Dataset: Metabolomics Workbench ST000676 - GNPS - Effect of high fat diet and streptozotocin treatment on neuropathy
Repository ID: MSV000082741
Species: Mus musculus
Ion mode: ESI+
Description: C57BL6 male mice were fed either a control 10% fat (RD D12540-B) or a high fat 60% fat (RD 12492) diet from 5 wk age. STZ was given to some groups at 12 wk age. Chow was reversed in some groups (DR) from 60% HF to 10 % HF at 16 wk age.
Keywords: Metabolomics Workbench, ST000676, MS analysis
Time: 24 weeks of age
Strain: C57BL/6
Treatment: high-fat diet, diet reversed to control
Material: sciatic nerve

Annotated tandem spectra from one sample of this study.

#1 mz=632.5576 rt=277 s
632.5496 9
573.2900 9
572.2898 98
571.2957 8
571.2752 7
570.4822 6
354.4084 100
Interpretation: Unassigned.

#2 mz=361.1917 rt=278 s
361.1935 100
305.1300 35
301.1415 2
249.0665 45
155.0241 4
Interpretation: Ion C21H30O3P+, likely [M+H]+ of C21H29O3P; structure open. Likely class: Benzene and substituted derivatives. Estimated probability 0.96.
Assigned peaks: 249.0665 C13H14O3P+; 305.1300 C17H22O3P+; 361.1935 precursor

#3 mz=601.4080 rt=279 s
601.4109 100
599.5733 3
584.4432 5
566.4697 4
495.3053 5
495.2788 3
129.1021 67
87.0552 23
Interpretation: No annotation.

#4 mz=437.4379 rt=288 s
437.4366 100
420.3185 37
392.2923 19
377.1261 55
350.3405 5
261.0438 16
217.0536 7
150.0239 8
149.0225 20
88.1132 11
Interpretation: Not annotated.

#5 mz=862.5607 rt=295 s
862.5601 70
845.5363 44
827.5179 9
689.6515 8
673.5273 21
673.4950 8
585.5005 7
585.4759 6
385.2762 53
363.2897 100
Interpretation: The ion is C48H81NO10P+. Estimated probability 0.92.
Assigned peaks: 363.2897 C23H39O3+; 385.2762 C28H35N+•; 673.4950 C41H70O5P+; 827.5179 C48H76O9P+; 845.5363 C48H78O10P+; 862.5601 precursor

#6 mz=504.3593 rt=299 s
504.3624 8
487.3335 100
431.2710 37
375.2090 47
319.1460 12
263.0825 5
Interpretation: The ion is C30H51NO3P+. This ion alone may not settle the call. Estimated probability 0.91.
Assigned peaks: 263.0825 C14H16O3P+; 319.1460 C18H24O3P+; 375.2090 C22H32O3P+; 431.2710 C26H40O3P+; 487.3335 C30H48O3P+; 504.3624 precursor

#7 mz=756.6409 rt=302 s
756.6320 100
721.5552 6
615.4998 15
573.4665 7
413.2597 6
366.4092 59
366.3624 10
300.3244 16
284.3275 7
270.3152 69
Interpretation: No confident match or formula.

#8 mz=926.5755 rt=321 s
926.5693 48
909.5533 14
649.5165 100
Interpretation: Fragments are those of a phosphatidylinositol. Mass fits PI 40:7, C49H81O13P, as [M+NH4]+.
Assigned peaks: 909.5533 C49H82O13P+; 926.5693 precursor

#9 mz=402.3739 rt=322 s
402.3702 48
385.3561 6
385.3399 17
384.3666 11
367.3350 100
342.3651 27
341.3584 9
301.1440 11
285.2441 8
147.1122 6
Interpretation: The ion is C27H48NO+. Likely class: Steroids and steroid derivatives. Estimated probability 0.99.
Assigned peaks: 367.3350 C27H43+; 402.3702 precursor

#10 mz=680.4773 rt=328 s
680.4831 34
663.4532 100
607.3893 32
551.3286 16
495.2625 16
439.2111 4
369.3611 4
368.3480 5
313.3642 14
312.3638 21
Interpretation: The ion is C42H67NO4P+. Likely class: Organic phosphoric acids and derivatives. Estimated probability 0.91.
Assigned peaks: 312.3638 C21H46N+; 495.2625 C30H40O4P+; 551.3286 C34H48O4P+; 607.3893 C38H56O4P+; 663.4532 C42H64O4P+; 680.4831 precursor

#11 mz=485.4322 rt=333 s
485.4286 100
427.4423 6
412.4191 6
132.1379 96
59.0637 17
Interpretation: The ion is C28H57N2O4+. This ion alone may not settle the call. Estimated probability 0.96.
Assigned peaks: 132.1379 C7H18NO+; 485.4286 precursor

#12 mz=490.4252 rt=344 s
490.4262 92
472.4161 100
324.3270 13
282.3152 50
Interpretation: The ion is C31H56NO3+. Estimated probability 0.98.
Assigned peaks: 282.3152 C19H40N+; 324.3270 C21H42NO+; 472.4161 C31H54NO2+; 490.4262 precursor

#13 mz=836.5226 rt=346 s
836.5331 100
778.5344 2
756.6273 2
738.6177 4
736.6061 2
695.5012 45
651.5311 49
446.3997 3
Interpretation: Fragments are those of a phosphatidylethanolamine. Mass fits PE 44:12, C49H74NO8P, as [M+H]+.
Assigned peaks: 446.3997 C29H52NO2+; 651.5311 C43H71O4+; 695.5012 C47H67O4+

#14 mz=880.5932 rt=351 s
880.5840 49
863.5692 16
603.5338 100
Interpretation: [M+NH4]+ of PI 36:2, C45H83O13P (rule-based lipid annotation).
Assigned peaks: 603.5338 C39H71O4+; 880.5840 precursor

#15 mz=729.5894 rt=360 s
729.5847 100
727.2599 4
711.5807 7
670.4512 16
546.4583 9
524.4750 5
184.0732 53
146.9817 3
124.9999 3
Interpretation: Lipid SM 36:2;O2 (C41H81N2O6P, [M+H]+); chains and positions are not fixed. Estimated probability 1.00.
Assigned peaks: 124.9999 C2H6O4P+; 184.0732 C5H15NO4P+; 711.5807 C41H80N2O5P+; 729.5847 precursor

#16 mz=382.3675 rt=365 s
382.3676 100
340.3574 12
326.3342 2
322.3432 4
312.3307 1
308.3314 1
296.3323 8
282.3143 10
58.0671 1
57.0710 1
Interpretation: The ion is C24H48NO2+. Estimated probability 1.00.
Assigned peaks: 282.3143 C19H40N+; 296.3323 C20H42N+; 308.3314 C21H42N+; 340.3574 C22H46NO+; 382.3676 precursor

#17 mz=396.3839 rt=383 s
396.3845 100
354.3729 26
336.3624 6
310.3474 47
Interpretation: The ion is C25H50NO2+. Estimated probability 0.96.
Assigned peaks: 310.3474 C21H44N+; 336.3624 C23H46N+; 354.3729 C23H48NO+; 396.3845 precursor

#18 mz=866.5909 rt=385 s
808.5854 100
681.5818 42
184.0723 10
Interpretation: Lipid PS 42:5 (C48H84NO10P, [M+H]+); chains and positions are not fixed. Estimated probability 0.99.
Assigned peaks: 184.0723 C5H15NO4P+; 808.5854 C46H83NO8P+

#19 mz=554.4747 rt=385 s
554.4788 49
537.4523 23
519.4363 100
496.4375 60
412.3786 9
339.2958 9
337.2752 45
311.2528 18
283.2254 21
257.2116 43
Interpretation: The ion is C33H64NO5+. Estimated probability 1.00.
Assigned peaks: 257.2116 C15H29O3+; 283.2254 C17H31O3+; 337.2752 C21H37O3+; 412.3786 C25H50NO3+; 496.4375 C30H58NO4+; 519.4363 C33H59O4+; 537.4523 C33H61O5+; 554.4788 precursor

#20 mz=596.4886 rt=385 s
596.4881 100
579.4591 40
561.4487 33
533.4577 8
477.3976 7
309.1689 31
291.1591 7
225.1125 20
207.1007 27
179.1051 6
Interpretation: Tentative composition C35H66NO6+. Estimated probability 0.66.
Assigned peaks: 179.1051 C11H15O2+; 207.1007 C12H15O3+; 225.1125 C12H17O4+; 291.1591 C17H23O4+; 309.1689 C17H25O5+; 477.3976 C33H51NO+•; 533.4577 C34H61O4+; 561.4487 C35H61O5+; 579.4591 C35H63O6+; 596.4881 precursor

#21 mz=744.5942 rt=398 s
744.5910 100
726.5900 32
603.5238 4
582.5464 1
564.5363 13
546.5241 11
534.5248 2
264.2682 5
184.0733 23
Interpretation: Level 3: PC O-34:2 | C42H82NO7P | [M+H]+.
Assigned peaks: 184.0733 C5H15NO4P+; 264.2682 C18H34N+; 534.5248 C35H68NO2+; 546.5241 C36H68NO2+; 564.5363 C36H70NO3+; 582.5464 C36H72NO4+; 744.5910 precursor

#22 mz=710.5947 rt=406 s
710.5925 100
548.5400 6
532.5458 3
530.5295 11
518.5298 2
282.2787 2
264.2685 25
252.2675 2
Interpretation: The ion is C42H80NO7+. Likely class: Sphingolipids. Estimated probability 1.00.
Assigned peaks: 252.2675 C17H34N+; 264.2685 C18H34N+; 282.2787 C18H36NO+; 518.5298 C35H68NO+; 530.5295 C36H68NO+; 532.5458 C36H70NO+; 548.5400 C36H70NO2+; 710.5925 precursor

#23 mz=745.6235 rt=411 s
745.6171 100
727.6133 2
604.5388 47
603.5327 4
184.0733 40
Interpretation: SM 37:1;O2, C42H85N2O6P, [M+H]+; sphingomyelin by its class-specific fragments.
Assigned peaks: 184.0733 C5H15NO4P+; 604.5388 C35H75NO4P+; 727.6133 C42H84N2O5P+; 745.6171 precursor

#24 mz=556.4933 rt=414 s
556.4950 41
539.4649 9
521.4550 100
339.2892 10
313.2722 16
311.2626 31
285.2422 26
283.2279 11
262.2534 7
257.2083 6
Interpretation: Ion C33H66NO5+, likely [M+NH4]+ of C33H62O5; structure open. Estimated probability 0.99.
Assigned peaks: 262.2534 C18H32N+; 283.2279 C17H31O3+; 285.2422 C17H33O3+; 313.2722 C19H37O3+; 339.2892 C21H39O3+; 521.4550 C33H61O4+; 539.4649 C33H63O5+; 556.4950 precursor

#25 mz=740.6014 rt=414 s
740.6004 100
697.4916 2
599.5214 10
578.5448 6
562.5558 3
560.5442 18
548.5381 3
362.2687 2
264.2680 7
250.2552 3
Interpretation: Level 3: HexCer 18:1;O2/19:1 | C43H81NO8 | [M+H]+.
Assigned peaks: 264.2680 C18H34N+; 362.2687 C22H36NO3+; 548.5381 C36H70NO2+; 562.5558 C37H72NO2+; 578.5448 C41H70O+•; 599.5214 C36H71O6+; 740.6004 precursor

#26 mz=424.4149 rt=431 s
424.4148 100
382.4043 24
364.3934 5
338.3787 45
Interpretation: The ion is C27H54NO2+. Estimated probability 0.98.
Assigned peaks: 338.3787 C23H48N+; 364.3934 C25H50N+; 382.4043 C25H52NO+; 424.4148 precursor

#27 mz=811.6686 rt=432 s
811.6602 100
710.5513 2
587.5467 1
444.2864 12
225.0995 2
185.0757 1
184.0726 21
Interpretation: Fragments are those of a sphingomyelin. Mass fits SM 42:3;O2, C47H91N2O6P, as [M+H]+.
Assigned peaks: 184.0726 C5H15NO4P+; 225.0995 C7H18N2O4P+; 710.5513 C41H77NO6P+; 811.6602 precursor

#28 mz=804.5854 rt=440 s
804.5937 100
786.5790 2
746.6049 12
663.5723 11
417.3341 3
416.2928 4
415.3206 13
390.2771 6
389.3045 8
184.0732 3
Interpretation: The ion is C47H83NO7P+. Likely class: Glycerophospholipids. Estimated probability 0.97.
Assigned peaks: 184.0732 C5H15NO4P+; 389.3045 C25H41O3+; 415.3206 C27H43O3+; 417.3341 C27H45O3+; 663.5723 C45H75O3+; 786.5790 C47H81NO6P+; 804.5937 precursor

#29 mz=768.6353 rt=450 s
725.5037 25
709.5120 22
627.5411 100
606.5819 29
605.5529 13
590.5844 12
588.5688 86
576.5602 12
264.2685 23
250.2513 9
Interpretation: Ion C45H86NO8+, likely [M+H]+ of C45H85NO8; structure open. Estimated probability 0.93.
Assigned peaks: 250.2513 C17H32N+; 264.2685 C18H34N+; 576.5602 C42H72+•; 588.5688 C39H74NO2+; 590.5844 C39H76NO2+; 606.5819 C39H76NO3+

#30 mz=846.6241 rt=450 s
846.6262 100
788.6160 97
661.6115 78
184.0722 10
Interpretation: Ion C46H89NO10P+, likely [M+H]+ of C46H88NO10P; structure open. Estimated probability 1.00.
Assigned peaks: 184.0722 C5H15NO4P+; 661.6115 C43H81O4+; 788.6160 C44H87NO8P+; 846.6262 precursor
